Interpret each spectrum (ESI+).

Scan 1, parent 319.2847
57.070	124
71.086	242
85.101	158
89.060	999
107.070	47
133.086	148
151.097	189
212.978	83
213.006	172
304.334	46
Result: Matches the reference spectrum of Triethylene Glycol Monododecyl Ether. Formula C18H38O4, ion [M+H]+, structure CCCCCCCCCCCCOCCOCCOCCO. Branching and double-bond position are not determined by this spectrum. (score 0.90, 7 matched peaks). Elutes at 1.5 min.

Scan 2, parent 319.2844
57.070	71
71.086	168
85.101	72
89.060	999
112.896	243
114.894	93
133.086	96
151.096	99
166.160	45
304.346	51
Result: Level 3: C18H38O4 | [M+H]+ | Triethylene Glycol Monododecyl Ether or isomer | CCCCCCCCCCCCOCCOCCOCCO Chain, branch and double-bond positions are not determined. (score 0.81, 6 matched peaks). Elutes at 7.3 min.

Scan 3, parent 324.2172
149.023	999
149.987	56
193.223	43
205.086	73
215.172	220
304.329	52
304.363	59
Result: Composition C18H30NO4+; not identified further. Class: Benzene and substituted derivatives. (p = 0.99). Elutes at 0.3 min.

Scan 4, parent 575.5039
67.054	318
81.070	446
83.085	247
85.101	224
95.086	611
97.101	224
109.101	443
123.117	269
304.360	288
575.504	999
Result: Composition C37H67O4+; not identified further. Class: Glycerolipids. (p = 1.00). Elutes at 6.1 min.

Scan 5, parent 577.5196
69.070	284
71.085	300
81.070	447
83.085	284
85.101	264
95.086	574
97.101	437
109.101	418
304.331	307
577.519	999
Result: Composition C37H69O4+; not identified further. Class: Glycerolipids. (p = 1.00). Elutes at 6.1 min.

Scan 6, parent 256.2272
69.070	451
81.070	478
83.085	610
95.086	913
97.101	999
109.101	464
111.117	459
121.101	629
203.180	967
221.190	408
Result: Composition C15H30NO2+; not identified further. (p = 0.99). Elutes at 7.4 min.

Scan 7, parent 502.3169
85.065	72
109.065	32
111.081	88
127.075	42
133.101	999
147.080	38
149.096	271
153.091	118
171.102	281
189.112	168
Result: Level 3: C29H40O6 | [M+NH4]+ | CCCc1ccc(C2OC(C(O)CO)C3OC(c4ccc(CCC)cc4)OC(CCC)C3O2)cc1 or isomer. (Benzenoids / Benzene and substituted derivatives). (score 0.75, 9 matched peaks). Elutes at 6.1 min.

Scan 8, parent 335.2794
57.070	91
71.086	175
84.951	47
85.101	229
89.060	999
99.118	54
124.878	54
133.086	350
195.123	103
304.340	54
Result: Likely formula C18H38O5 ([M+H]+, ion C18H39O5+). Class: Organooxygen compounds. (p = 0.97). Elutes at 0.3 min.
Chance of each structure for C18H38O5 [M+H]+: 2-[2-[2-(2-decoxyethoxy)ethoxy]ethoxy]ethanol, CCCCCCCCCCOCCOCCOCCOCCO 54% | none of these 46%

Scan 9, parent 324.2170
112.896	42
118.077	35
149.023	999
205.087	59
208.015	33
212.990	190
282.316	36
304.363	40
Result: Composition C18H30NO4+; not identified further. Class: Benzene and substituted derivatives. (p = 0.97). Elutes at 7.1 min.

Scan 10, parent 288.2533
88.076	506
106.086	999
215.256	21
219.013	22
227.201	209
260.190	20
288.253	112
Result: [M+H]+ of C16H33NO3: Lauryl diethanolamide, CCCCCCCCCCCC(=O)N(CCO)CCO, or an isomer much like it. Class: Fatty Acyls. (p = 0.99). Elutes at 4.0 min.
Chance of each structure for C16H33NO3 [M+H]+: Lauryl diethanolamide, CCCCCCCCCCCC(=O)N(CCO)CCO 16% | none of these 84%

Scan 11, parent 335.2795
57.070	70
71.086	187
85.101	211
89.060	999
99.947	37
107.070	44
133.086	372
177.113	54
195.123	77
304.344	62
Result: Likely formula C18H38O5 ([M+H]+, ion C18H39O5+). Class: Organooxygen compounds. (p = 0.98). Elutes at 0.8 min.
Chance of each structure for C18H38O5 [M+H]+: 2-[2-[2-(2-decoxyethoxy)ethoxy]ethoxy]ethanol, CCCCCCCCCCOCCOCCOCCOCCO 54% | none of these 46%

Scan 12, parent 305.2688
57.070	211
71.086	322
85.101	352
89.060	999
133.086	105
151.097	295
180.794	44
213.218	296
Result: Likely formula C17H36O4 ([M+H]+, ion C17H37O4+). Class: Organooxygen compounds. (p = 0.98). Elutes at 0.6 min.
Chance of each structure for C17H36O4 [M+H]+: 2-[2-(2-undecoxyethoxy)ethoxy]ethanol, CCCCCCCCCCCOCCOCCOCCO 51% | 2-[2-[2-(2-methyldecoxy)ethoxy]ethoxy]ethanol, CCCCCCCCC(C)COCCOCCOCCO 4% | none of these 45%

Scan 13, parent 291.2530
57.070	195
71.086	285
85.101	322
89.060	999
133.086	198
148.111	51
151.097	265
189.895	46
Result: Likely formula C16H34O4 ([M+H]+, ion C16H35O4+). Class: Organooxygen compounds. (p = 0.98). Elutes at 0.4 min.
Chance of each structure for C16H34O4 [M+H]+: 2-[2-(2-decoxyethoxy)ethoxy]ethanol, CCCCCCCCCCOCCOCCOCCO 57% | none of these 43%

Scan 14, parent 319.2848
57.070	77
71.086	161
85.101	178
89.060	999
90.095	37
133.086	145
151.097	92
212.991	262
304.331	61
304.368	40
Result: Formula C18H38O4, ion [M+H]+. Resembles Triethylene Glycol Monododecyl Ether (C(COCCOCCO)OCCCCCCCCCCCC) but not peak for peak; possibly an isomer. Branching and double-bond position are not determined by this spectrum. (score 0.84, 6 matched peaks). Elutes at 1.2 min.

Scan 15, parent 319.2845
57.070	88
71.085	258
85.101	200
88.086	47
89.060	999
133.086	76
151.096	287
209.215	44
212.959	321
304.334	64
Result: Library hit: Triethylene Glycol Monododecyl Ether; C18H38O4; [M+H]+; CCCCCCCCCCCCOCCOCCOCCO. The spectrum does not place double bonds or branches. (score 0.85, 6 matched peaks). Elutes at 0.2 min.

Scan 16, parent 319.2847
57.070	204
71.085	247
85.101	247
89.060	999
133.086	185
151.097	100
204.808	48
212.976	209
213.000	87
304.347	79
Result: [M+H]+, C18H38O4, CCCCCCCCCCCCOCCOCCOCCO, Triethylene Glycol Monododecyl Ether [level 2] The spectrum does not place double bonds or branches. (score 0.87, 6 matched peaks). Elutes at 1.0 min.

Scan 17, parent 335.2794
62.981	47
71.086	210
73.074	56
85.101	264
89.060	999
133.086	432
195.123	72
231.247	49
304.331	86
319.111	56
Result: Likely formula C18H38O5 ([M+H]+, ion C18H39O5+). Class: Organooxygen compounds. (p = 0.95). Elutes at 0.0 min.
Chance of each structure for C18H38O5 [M+H]+: 2-[2-[2-(2-decoxyethoxy)ethoxy]ethoxy]ethanol, CCCCCCCCCCOCCOCCOCCOCCO 53% | none of these 47%

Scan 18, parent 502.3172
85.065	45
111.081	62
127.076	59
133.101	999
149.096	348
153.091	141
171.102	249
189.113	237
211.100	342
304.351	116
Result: Composition C29H44NO6+; not identified further. (p = 0.97). Elutes at 6.3 min.

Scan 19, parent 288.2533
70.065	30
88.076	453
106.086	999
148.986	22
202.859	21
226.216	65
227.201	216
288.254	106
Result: [M+H]+ of C16H33NO3: Lauryl diethanolamide, CCCCCCCCCCCC(=O)N(CCO)CCO, or an isomer much like it. Class: Fatty Acyls. (p = 0.99). Elutes at 3.5 min.
Chance of each structure for C16H33NO3 [M+H]+: Lauryl diethanolamide, CCCCCCCCCCCC(=O)N(CCO)CCO 16% | none of these 84%

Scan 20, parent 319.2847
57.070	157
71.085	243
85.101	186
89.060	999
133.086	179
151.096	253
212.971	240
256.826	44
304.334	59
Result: Triethylene Glycol Monododecyl Ether, C18H38O4, [M+H]+, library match (level 2). SMILES CCCCCCCCCCCCOCCOCCOCCO Branching and double-bond position are not determined by this spectrum. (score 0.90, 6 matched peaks). Elutes at 0.7 min.

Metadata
Species: Komagataella phaffii
MS platform: Q Exactive HF
Preparation in this study: Yeast lipid extract; 2D LC with HILIC (BEH Amide) void volume passed to RP (HSS T3) column; Q Exactive HF, data-dependent MS/MS, positive mode.
Method: 2D HILIC-RP LC-MS/MS, positive mode, Q Exactive HF, data-dependent
Material: yeast cells lipid extract
Project: Komagataella phaffii lipids 2D RP HILIC
